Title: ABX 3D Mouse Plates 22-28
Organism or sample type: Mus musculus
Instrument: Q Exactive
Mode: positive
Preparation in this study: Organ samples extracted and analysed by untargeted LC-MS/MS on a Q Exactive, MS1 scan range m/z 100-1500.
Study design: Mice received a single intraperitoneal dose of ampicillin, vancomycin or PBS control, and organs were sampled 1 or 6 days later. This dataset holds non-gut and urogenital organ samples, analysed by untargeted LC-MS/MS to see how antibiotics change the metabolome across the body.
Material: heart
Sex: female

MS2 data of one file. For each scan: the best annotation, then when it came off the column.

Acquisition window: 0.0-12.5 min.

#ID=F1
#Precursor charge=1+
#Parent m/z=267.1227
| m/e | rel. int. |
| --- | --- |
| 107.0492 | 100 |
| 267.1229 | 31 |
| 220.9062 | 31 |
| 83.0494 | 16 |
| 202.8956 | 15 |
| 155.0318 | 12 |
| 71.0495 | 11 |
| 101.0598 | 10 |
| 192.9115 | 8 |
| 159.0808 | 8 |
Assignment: Fragment formulas: 107.0492 C7H7O+, 101.0598 C5H9O2+, 83.0494 C5H7O+, 71.0495 C4H7O+. Composition C14H19O5+; not identified further. tR 5.3 min.

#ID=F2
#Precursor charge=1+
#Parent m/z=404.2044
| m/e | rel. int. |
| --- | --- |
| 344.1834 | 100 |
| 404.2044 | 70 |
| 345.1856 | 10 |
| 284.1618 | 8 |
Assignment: Peaks explained: 344.1834 C18H27NNaO4+, 284.1618 C16H23NNaO2+. C20H31NNaO6+; most likely C20H31NO6 as [M+Na]+. No structure assigned. tR 5.0 min.

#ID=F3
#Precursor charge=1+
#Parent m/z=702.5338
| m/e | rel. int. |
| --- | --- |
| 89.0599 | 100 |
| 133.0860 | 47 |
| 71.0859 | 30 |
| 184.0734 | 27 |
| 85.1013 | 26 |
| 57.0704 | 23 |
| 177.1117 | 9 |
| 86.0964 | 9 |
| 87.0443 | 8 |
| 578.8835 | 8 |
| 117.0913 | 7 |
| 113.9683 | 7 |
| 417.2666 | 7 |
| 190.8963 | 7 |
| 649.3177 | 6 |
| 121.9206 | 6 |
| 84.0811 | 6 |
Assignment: Assigned ions: 177.1117 C8H17O4+, 133.0860 C6H13O3+, 89.0599 C4H9O2+, 85.1013 C6H13+, 71.0859 C5H11+, 57.0704 C4H9+. C35H76NO12+; most likely C35H72O12 as [M+NH4]+. No structure assigned. Likely class: Organooxygen compounds. tR 7.1 min.
Chance of each structure for C35H72O12 [M+NH4]+: CCCCCCCCCCCCCOCCOCCOCCOCCOCCOCCOCCOCCOCCOCCOCCO (0.30); CC(C)CCCCCCCCCCOCCOCCOCCOCCOCCOCCOCCOCCOCCOCCOCCO (0.08); none of these (0.62)

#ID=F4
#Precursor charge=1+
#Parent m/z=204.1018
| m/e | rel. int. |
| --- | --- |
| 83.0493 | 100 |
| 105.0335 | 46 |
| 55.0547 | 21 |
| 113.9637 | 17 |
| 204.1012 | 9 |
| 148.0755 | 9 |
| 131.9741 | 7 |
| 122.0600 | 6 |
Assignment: Composition C12H14NO2+; not identified further. Likely class: Benzene and substituted derivatives. tR 6.1 min.

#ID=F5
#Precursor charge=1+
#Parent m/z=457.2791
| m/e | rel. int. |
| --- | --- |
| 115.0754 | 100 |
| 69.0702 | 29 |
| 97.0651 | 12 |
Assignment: Composition C24H41O8+; not identified further. This ion alone may not settle the call. tR 6.5 min.

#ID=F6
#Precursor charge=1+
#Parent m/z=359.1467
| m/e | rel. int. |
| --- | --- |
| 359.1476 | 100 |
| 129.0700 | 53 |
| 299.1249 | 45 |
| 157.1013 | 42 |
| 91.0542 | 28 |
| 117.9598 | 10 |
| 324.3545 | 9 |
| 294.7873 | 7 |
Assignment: Peaks explained: 299.1249 C16H20NaO4+, 157.1013 C12H13+, 129.0700 C10H9+. C18H24NaO6+; most likely C18H24O6 as [M+Na]+. No structure assigned. tR 5.4 min.
Chance of each structure for C18H24O6 [M+Na]+: CC(=O)OCC(CCc1ccccc1)(COC(C)=O)COC(C)=O (in silico) (0.07); [(3R,4S,6R)-4,6-diacetyloxy-6-phenylhexan-3-yl] acetate, CCC(OC(C)=O)C(CC(OC(C)=O)c1ccccc1)OC(C)=O (0.05); CC(=O)OC(C)c1cc(C(C)OC(C)=O)cc(C(C)OC(C)=O)c1 (0.04); none of these (0.84)

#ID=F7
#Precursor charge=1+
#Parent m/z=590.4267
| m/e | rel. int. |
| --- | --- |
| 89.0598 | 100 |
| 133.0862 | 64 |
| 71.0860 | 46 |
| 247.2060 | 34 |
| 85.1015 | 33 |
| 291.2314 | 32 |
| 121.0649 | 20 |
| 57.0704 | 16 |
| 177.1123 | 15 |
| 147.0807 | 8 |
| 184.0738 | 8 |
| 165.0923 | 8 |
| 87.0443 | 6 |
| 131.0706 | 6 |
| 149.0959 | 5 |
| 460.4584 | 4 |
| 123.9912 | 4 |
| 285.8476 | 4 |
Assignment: Assigned ions: 247.2060 C17H27O+, 85.1015 C6H13+, 71.0860 C5H11+. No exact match. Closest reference: Nonoxynol-9, CCCCCCCCCc1ccc(OCCOCCOCCOCCOCCOCCOCCOCCOCCO)cc1 ([M+NH4]+ 634.4525), shifted by -44.0262 (-C2H4O). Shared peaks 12, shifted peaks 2. So [M+NH4]+ of C31H56O9. The scaffold is a hypothesis. tR 6.8 min.

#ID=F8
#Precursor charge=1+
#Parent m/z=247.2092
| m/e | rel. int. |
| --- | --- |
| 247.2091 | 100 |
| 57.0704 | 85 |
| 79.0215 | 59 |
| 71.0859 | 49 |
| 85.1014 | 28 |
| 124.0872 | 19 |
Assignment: Peaks explained: 79.0215 C2H7OS+, 71.0859 C5H11+, 57.0704 C4H9+. C14H31OS+; most likely C14H30OS as [M+H]+. No structure assigned. tR 6.8 min.
Chance of each structure for C14H30OS [M+H]+: 1-ethylsulfinyldodecane, CCCCCCCCCCCCS(=O)CC (0.47); none of these (0.53)

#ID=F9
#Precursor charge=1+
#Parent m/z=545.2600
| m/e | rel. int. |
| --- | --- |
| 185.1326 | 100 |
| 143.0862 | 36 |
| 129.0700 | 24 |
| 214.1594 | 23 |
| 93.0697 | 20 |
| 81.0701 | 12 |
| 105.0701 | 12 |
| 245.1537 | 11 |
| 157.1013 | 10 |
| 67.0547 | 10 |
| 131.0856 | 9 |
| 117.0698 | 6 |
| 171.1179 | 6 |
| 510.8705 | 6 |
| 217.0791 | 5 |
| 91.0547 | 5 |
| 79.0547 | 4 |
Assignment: Fragments: 185.1326 C14H17+, 129.0700 C10H9+. Formula C33H34F2N2O3 ([M+H]+), rings plus double bonds: 17. No structure assigned. tR 5.4 min.

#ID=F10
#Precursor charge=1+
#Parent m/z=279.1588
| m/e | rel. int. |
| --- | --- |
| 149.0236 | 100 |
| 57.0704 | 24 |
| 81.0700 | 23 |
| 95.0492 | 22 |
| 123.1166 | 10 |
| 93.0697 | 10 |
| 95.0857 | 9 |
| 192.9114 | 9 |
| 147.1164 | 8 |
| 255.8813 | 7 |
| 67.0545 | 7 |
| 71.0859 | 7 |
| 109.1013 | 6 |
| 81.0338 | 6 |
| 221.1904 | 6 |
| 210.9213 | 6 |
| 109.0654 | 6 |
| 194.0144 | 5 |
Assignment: Assigned ions: 149.0236 C8H5O3+, 81.0700 C6H9+, 57.0704 C4H9+. C16H23O4+; most likely C16H22O4 as [M+H]+. No structure assigned. tR 6.7 min.
Chance of each structure for C16H22O4 [M+H]+: Dibutyl phthalate, CCCCOC(=O)c1ccccc1C(=O)OCCCC (0.30); Diisobutyl phthalate, CC(C)COC(=O)c1ccccc1C(=O)OCC(C)C (0.09); MEHP, CCCCC(CC)COC(=O)c1ccccc1C(=O)O (0.08); Octyl hydrogen phthalate, CCCCCCCCOC(=O)c1ccccc1C(=O)O (0.04); none of these (0.49)

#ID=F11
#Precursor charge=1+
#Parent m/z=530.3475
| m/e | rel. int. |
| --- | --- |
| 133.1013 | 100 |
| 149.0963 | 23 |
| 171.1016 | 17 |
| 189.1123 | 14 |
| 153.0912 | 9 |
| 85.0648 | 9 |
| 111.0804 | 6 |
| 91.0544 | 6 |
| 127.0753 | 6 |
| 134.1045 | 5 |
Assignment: Main product ions: 189.1123 C9H17O4+, 171.1016 C9H15O3+, 149.0963 C10H13O+, 133.1013 C10H13+. C31H48NO6+; most likely C31H44O6 as [M+NH4]+. No structure assigned. tR 7.4 min.

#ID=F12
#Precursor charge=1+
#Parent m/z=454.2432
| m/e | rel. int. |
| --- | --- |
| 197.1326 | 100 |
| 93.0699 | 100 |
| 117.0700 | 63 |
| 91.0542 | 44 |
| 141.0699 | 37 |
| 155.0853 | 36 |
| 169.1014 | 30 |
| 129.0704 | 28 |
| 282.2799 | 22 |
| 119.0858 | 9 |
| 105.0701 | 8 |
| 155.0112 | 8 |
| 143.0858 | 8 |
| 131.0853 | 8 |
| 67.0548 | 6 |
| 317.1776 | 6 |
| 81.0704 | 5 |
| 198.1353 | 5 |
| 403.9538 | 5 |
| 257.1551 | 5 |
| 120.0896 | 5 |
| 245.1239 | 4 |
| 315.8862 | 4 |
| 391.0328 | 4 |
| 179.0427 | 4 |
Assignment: Peaks explained: 197.1326 C15H17+, 93.0699 C7H9+. C23H36NO8+; most likely C23H32O8 as [M+NH4]+. No structure assigned. tR 5.9 min.

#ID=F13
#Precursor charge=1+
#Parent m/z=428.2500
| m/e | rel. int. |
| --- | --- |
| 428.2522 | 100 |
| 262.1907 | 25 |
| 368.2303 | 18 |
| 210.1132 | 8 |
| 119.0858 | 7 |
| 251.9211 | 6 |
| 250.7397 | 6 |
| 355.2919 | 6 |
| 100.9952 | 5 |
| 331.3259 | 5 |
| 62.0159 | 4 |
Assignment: Composition C22H35N3NaO4+; not identified further. This ion alone may not settle the call. tR 5.6 min.

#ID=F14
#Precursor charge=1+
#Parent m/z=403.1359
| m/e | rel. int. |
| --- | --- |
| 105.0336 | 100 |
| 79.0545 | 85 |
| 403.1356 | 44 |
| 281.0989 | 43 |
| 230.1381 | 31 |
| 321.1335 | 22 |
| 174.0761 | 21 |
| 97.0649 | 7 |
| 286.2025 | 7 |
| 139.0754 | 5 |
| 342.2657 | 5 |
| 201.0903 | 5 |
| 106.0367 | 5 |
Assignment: Peaks explained: 321.1335 C17H21O6+, 281.0989 C12H18NaO6+, 105.0336 C7H5O+, 79.0545 C6H7+. C19H24NaO8+; most likely C19H24O8 as [M+Na]+. No structure assigned. tR 5.3 min.
Chance of each structure for C19H24O8 [M+Na]+: CC(=O)OCC(CCOC(=O)c1ccccc1)(COC(C)=O)COC(C)=O (in silico) (0.13); COC(C=CC(OC(C)=O)C(COC(C)=O)OC(=O)c1ccccc1)OC (0.03); none of these (0.84)

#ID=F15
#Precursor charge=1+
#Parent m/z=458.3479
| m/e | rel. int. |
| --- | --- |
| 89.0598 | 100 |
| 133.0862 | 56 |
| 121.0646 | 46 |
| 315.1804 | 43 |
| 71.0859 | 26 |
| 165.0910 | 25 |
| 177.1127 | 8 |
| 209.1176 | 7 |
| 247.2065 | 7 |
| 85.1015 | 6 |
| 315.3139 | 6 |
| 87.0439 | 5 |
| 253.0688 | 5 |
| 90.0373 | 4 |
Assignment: Main product ions: 315.1804 C16H27O6+, 121.0646 C8H9O+, 71.0859 C5H11+. Composition C25H48NO6+; not identified further. tR 6.9 min.

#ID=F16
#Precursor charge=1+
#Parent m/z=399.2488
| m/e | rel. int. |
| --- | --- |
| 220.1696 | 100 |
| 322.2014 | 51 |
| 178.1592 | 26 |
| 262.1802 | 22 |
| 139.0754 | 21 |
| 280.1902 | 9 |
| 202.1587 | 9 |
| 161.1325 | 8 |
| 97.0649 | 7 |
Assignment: C20H35N2O6+; most likely C20H31NO6 as [M+NH4]+. No structure assigned. This ion alone may not settle the call. tR 5.0 min.

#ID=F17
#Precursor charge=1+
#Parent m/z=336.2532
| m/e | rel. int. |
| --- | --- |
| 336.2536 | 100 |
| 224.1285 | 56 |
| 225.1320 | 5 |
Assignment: Composition C20H34NO3+; not identified further. tR 7.7 min.

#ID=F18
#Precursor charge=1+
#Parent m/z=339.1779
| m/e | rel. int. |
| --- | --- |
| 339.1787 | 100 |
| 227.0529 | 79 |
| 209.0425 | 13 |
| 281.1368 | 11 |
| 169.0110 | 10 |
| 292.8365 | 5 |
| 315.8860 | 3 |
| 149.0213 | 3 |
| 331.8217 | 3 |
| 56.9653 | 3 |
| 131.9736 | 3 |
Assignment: Peaks explained: 227.0529 C8H12NaO6+, 209.0425 C8H10NaO5+. C16H28NaO6+; most likely C16H28O6 as [M+Na]+. No structure assigned. tR 5.6 min.
